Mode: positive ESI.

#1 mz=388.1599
75.0447;160 [C3H7O2+]
79.0549;35
81.0705;71 [C6H9+]
91.0547;42 [C7H7+]
93.0703;605 [C7H9+]
95.0132;34
95.0859;61 [C7H11+]
97.0288;161 [C5H5O2+]
107.0861;37
111.0806;103 [C7H11O+]
113.0235;118 [C5H5O3+]
121.1013;999 [C9H13+]
123.0079;73
123.1169;78 [C9H15+]
125.0231;41 [C6H5O3+]
125.0599;31
139.1115;149 [C9H15O+]
141.0182;123 [C6H5O4+]
143.0339;126 [C6H7O4+]
149.0960;209 [C10H13O+]
167.1066;523 [C10H15O2+]
169.0131;174 [C7H5O5+]
189.0544;65 [C11H9O3+]
190.0576;77
Call: C17H26NO9+; most likely C17H22O9 as [M+NH4]+. No structure assigned. (p = 0.98). Retention time: 241 s.

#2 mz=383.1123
81.0705;35
91.0547;44 [C7H7+]
93.0703;54 [C7H9+]
95.0860;59 [C7H11+]
105.0701;68 [C8H9+]
107.0493;34
107.0859;67 [C8H11+]
109.1014;71
119.0856;51 [C9H11+]
133.1012;43 [C10H13+]
147.0439;108 [C9H7O2+]
147.1167;62
148.0517;111 [C9H8O2+•]
159.0441;43 [C10H7O2+]
175.0388;301 [C10H7O3+]
176.0467;999 [C10H8O3+•]
189.0547;52 [C11H9O3+]
190.0622;98
191.0702;69 [C11H11O3+]
207.0647;35
249.0909;36
277.0857;60 [C18H13O3+]
305.0803;414 [C19H13O4+ loss of C2H6O3]
333.0751;123 [C20H13O5+ loss of CH6O2]
351.0858;42 [C20H15O6+ loss of CH4O]
365.1023;43 [C21H17O6+ loss of H2O]
Call: C21H19O7+; most likely C21H18O7 as [M+H]+. No structure assigned. (p = 0.73). Retention time: 245 s.

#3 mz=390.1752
79.0547;119 [C6H7+]
81.0704;81 [C6H9+]
91.0546;53 [C7H7+]
93.0702;41 [C7H9+]
97.0651;34
105.0702;42 [C8H9+]
107.0494;59 [C7H7O+]
107.0858;843 [C8H11+]
123.1169;73 [C9H15+]
125.0597;32
135.0804;515 [C9H11O+]
151.1116;30
153.0908;240 [C9H13O2+]
163.0751;999 [C10H11O2+]
169.1221;53 [C10H17O2+]
181.0857;126 [C10H13O3+]
195.1014;42 [C11H15O3+]
265.1430;35
309.1327;324 [C16H21O6+ loss of CH7NO3]
327.1433;260 [C16H23O7+ loss of CH5NO2]
Call: Ion formula C17H28NO9+; adduct and structure open. (p = 0.99). Retention time: 246 s.

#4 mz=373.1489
79.0548;164 [C6H7+]
81.0704;55 [C6H9+]
91.0547;71 [C7H7+]
93.0703;41 [C7H9+]
97.0652;41 [C6H9O+]
105.0701;60 [C8H9+]
107.0494;76 [C7H7O+]
107.0858;908 [C8H11+]
125.0597;32
135.0804;576 [C9H11O+]
149.0959;34
153.0909;241 [C9H13O2+]
163.0752;999 [C10H11O2+]
181.0858;91 [C10H13O3+]
195.1017;38
309.1328;91 [C16H21O6+ loss of CH2O2 + H2O]
327.1436;67 [C16H23O7+ loss of CH2O2]
Call: C17H25O9+; most likely C17H24O9 as [M+H]+. No structure assigned. (p = 0.96). Retention time: 246 s.

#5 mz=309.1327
79.0548;319 [C6H7+]
81.0704;49 [C6H9+]
91.0547;136 [C7H7+]
93.0703;61 [C7H9+]
97.0652;48 [C6H9O+]
105.0702;99 [C8H9+]
107.0494;100 [C7H7O+]
107.0858;999 [C8H11+]
109.0650;54 [C7H9O+]
109.1015;33
117.0700;40 [C9H9+]
135.0804;505 [C9H11O+]
147.0440;53 [C9H7O2+]
153.0909;103 [C9H13O2+]
163.0752;398 [C10H11O2+]
Call: Ion formula C16H21O6+; adduct and structure open. (p = 0.99). Retention time: 246 s.

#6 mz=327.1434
79.0547;242 [C6H7+]
81.0704;65 [C6H9+]
91.0546;100 [C7H7+]
93.0702;63 [C7H9+]
97.0651;39
105.0338;30
105.0702;95 [C8H9+]
107.0494;111 [C7H7O+]
107.0858;999 [C8H11+]
109.0650;45 [C7H9O+]
109.1014;47 [C8H13+]
117.0700;36
135.0804;621 [C9H11O+]
149.0960;46 [C10H13O+]
153.0908;191 [C9H13O2+]
163.0752;754 [C10H11O2+]
181.0858;56 [C10H13O3+]
Call: Ion formula C16H23O7+; adduct and structure open. (p = 0.99). Retention time: 246 s.

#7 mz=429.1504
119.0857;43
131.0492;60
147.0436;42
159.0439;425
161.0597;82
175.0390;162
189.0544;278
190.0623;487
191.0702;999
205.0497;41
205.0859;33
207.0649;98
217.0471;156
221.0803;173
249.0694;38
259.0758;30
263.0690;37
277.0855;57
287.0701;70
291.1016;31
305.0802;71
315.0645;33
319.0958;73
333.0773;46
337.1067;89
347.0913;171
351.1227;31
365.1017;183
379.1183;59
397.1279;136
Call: Unknown. Retention time: 247 s.

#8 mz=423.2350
197.0206;19
198.0286;79
201.0368;245 [C6H10NaO6+]
202.0600;10
203.0525;231 [C6H12NaO6+]
215.0317;52
229.0478;10
230.0550;12
245.1875;20 [C15H26NaO+]
261.1819;8
361.1060;9
373.0689;36
377.0993;10
391.0779;60
405.0944;67
423.2349;999 [C21H36NaO7+ precursor]
Call: C21H36NaO7+; most likely C21H36O7 as [M+Na]+. No structure assigned. (p = 0.94). Retention time: 248 s.

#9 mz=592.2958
79.0548;52 [C6H7+]
81.0704;310 [C6H9+]
85.0289;33
91.0547;56 [C7H7+]
93.0703;177 [C7H9+]
95.0859;447 [C7H11+]
105.0702;314 [C8H9+]
107.0858;436 [C8H11+]
109.1014;376 [C8H13+]
119.0857;279 [C9H11+]
121.1013;164 [C9H13+]
123.1169;107 [C9H15+]
133.1012;211 [C10H13+]
135.1168;125 [C10H15+]
145.0495;30
147.1167;470 [C11H15+]
151.1116;34
161.1323;202 [C12H17+]
163.0600;43 [C6H11O5+]
163.1479;185 [C12H19+]
175.0236;40 [C6H7O6+]
175.1480;125 [C13H19+]
203.1793;999 [C15H23+]
221.1899;51 [C15H25O+]
Call: C27H46NO13+; most likely C27H42O13 as [M+NH4]+. No structure assigned. (p = 0.98). Retention time: 249 s.

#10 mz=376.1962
79.0548;87 [C6H7+]
93.0703;338 [C7H9+]
107.0859;126 [C8H11+]
121.1013;999 [C9H13+]
149.0960;59 [C10H13O+]
167.1065;31
Call: C17H30NO8+; most likely C17H26O8 as [M+NH4]+. No structure assigned. (p = 0.98). Retention time: 250 s.

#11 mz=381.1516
81.0705;43 [C6H9+]
93.0703;205 [C7H9+]
121.1013;159 [C9H13+]
135.0416;51 [C6H8NaO2+]
169.0471;74 [C6H10NaO4+]
189.0885;70 [C10H14NaO2+]
191.0855;31
207.0990;348 [C10H16NaO3+]
215.0524;973 [C7H12NaO6+]
219.0802;40
237.0903;33
247.0750;270
251.0700;57
265.0847;86
275.0698;258
291.1561;133 [C15H24NaO4+ loss of C2H2O4]
293.0804;53
303.0648;587
307.0961;158
321.0752;59
349.0685;30
363.1407;272 [C17H24NaO7+ loss of H2O]
381.1516;999 [C17H26NaO8+ precursor]
Call: C17H26NaO8+; most likely C17H26O8 as [M+Na]+. No structure assigned. (p = 0.99). Retention time: 250 s.

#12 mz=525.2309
98.9759;120
112.9911;53
158.9964;130
173.0122;90
177.0072;34
201.0070;36
203.0525;68 [C6H12NaO6+]
219.0173;76
245.0629;106 [C8H14NaO7+]
261.1829;31
287.0372;137 [C9H12NaO9+]
289.0527;999 [C9H14NaO9+]
319.1573;31
355.1419;49
421.1881;52
439.1996;102
481.2453;126
507.2229;49
525.2295;562 [C24H38NaO11+ precursor]
Call: C24H38NaO11+; most likely C24H38O11 as [M+Na]+. No structure assigned. (p = 0.97). Retention time: 250 s.

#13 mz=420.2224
79.0548;48 [C6H7+]
81.0704;999 [C6H9+]
85.0289;67 [C4H5O2+]
87.0082;35
95.0859;156 [C7H11+]
97.0288;89 [C5H5O2+]
105.0185;92 [C3H5O4+]
127.0390;92 [C6H7O3+]
137.1324;300 [C10H17+]
145.0495;56 [C6H9O4+]
231.0497;43 [C9H11O7+]
Call: C19H34NO9+; most likely C19H30O9 as [M+NH4]+. No structure assigned. (p = 0.98). Retention time: 253 s.
Possible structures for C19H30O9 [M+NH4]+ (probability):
C=CC(C)(CCC=C(C)C)OC1OC(COC(=O)CC(=O)O)C(O)C(O)C1O: 0.44
CC(C)=CCCC(C)=CCOC1OC(COC(=O)CC(=O)O)C(O)C(O)C1O: 0.33
none of these: 0.23

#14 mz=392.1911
93.0703;59 [C7H9+]
95.0859;655 [C7H11+]
109.1015;235 [C8H13+]
119.0857;69 [C9H11+]
137.0960;404 [C9H13O+]
147.0803;69 [C10H11O+]
155.1065;301 [C9H15O2+]
165.0909;999 [C10H13O2+]
183.1015;131 [C10H15O3+]
201.1119;54 [C10H17O4+]
357.1540;36
Call: C17H30NO9+; most likely C17H26O9 as [M+NH4]+. No structure assigned. (p = 0.86). Retention time: 253 s.

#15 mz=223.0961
91.0547;36
103.0546;121 [C8H7+]
123.0806;62 [C8H11O+]
131.0492;712 [C9H7O+ loss of C3H8O3]
159.0440;428 [C10H7O2+ loss of C2H8O2]
163.0753;64 [C10H11O2+ loss of C2H4O2]
177.0546;999 [C10H9O3+ loss of C2H6O]
190.0622;50
191.0702;607 [C11H11O3+ loss of CH4O]
223.0963;203 [C12H15O4+ precursor]
Call: C12H15O4+; most likely C12H14O4 as [M+H]+. No structure assigned. (p = 0.91). Retention time: 254 s.
Possible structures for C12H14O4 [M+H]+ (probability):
dimethyl 2-benzylpropanedioate, COC(=O)C(Cc1ccccc1)C(=O)OC: 0.06
dimethyl 3,3a,6,6a-tetrahydropentalene-1,4-dicarboxylate, COC(=O)C1=CCC2C(C(=O)OC)=CCC12: 0.04
none of these: 0.90

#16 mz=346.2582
79.0548;251 [C6H7+]
81.0704;534 [C6H9+]
83.0861;145 [C6H11+]
91.0547;215 [C7H7+]
93.0703;392 [C7H9+]
95.0860;512 [C7H11+]
97.1017;211 [C7H13+]
98.9758;404
105.0703;257 [C8H9+]
107.0859;526 [C8H11+]
109.1015;662 [C8H13+]
112.9912;233
119.0857;356 [C9H11+]
121.1014;220 [C9H13+]
125.0963;229 [C8H13O+]
131.0854;153 [C10H11+]
133.1012;436 [C10H13+]
135.1168;217 [C10H15+]
137.0959;249 [C9H13O+]
145.1016;134 [C11H13+]
147.1167;207 [C11H15+]
149.0963;184 [C10H13O+]
149.1325;306 [C11H17+]
155.1066;936 [C9H15O2+]
158.9965;470
159.1168;264 [C12H15+]
165.0910;344 [C10H13O2+]
173.0120;530
173.1172;767 [C9H17O3+]
177.1275;130 [C12H17O+]
195.1379;600
213.1482;146 [C12H21O3+]
235.1694;139 [C15H23O2+]
244.9967;165
257.1902;140 [C18H25O+ loss of H11NO4]
275.2003;999 [C18H27O2+ loss of H9NO3]
Call: C18H36NO5+; most likely C18H32O5 as [M+NH4]+. No structure assigned. Class: Fatty Acyls. (p = 0.96). Retention time: 255 s.

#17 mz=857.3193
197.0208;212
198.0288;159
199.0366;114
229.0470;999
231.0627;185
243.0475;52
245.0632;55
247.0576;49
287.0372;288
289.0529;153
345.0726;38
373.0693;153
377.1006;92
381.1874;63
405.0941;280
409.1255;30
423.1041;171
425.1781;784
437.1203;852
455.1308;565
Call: Unassigned. Retention time: 255 s.

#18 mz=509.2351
180.9783;72
201.0370;32
203.0531;48 [C6H12NaO6+]
227.0524;45 [C8H12NaO6+]
243.0474;171 [C8H12NaO7+]
245.0630;200 [C8H14NaO7+]
261.1825;114 [C15H26NaO2+]
266.9784;48
271.0419;48 [C9H12NaO8+]
287.0372;815 [C9H12NaO9+]
289.0528;999 [C9H14NaO9+]
447.2345;52 [C23H36NaO7+ loss of CH2O3]
465.2460;222 [C23H38NaO8+ loss of CO2]
491.2250;348 [C24H36NaO9+ loss of H2O]
509.2356;981 [C24H38NaO10+ precursor]
Call: C24H38NaO10+; most likely C24H38O10 as [M+Na]+. No structure assigned. (p = 0.95). Retention time: 255 s.

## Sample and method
Sample origin: Stachytarpheta cayennensis
Acquired on: Q Exactive
Sample: method: C18 reverse phase, positive mode, Q Exactive; extract: methanol-water (4:1); latitude and longitude as deposited: 21.64 N, 158.06 W; material: plant
Study: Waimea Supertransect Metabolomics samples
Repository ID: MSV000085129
